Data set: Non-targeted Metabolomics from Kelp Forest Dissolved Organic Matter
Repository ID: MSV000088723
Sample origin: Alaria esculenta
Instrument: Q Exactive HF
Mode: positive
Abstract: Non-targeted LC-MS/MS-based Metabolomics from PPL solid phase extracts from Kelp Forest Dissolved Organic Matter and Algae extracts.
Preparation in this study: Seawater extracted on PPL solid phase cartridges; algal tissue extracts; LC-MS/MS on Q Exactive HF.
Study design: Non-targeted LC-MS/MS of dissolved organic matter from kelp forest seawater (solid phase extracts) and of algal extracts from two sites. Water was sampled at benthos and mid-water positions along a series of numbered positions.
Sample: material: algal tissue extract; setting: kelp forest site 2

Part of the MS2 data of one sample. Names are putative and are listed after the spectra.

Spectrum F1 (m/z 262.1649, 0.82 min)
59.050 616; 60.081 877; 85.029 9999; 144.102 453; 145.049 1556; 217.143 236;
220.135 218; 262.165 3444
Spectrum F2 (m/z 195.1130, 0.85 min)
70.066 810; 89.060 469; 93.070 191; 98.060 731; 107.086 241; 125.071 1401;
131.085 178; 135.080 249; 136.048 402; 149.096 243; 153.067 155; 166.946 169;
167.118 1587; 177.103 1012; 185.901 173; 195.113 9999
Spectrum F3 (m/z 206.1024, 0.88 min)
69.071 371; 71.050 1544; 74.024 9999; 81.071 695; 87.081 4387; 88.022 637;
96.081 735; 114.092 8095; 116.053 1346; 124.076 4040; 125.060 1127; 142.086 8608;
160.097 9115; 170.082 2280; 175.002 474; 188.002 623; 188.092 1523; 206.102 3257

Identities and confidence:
F1 (262.1649): Fragments are those of a acylcarnitine. Mass fits CAR 5:0;O, C12H23NO5, as [M+H]+. The places of the oxygens and of any double bond are not determined.
F2 (195.1130): Ion formula C10H15N2O2+; adduct and structure open.
F3 (206.1024): Ion C8H16NO5+, likely [M+H]+ of C8H15NO5; structure open.
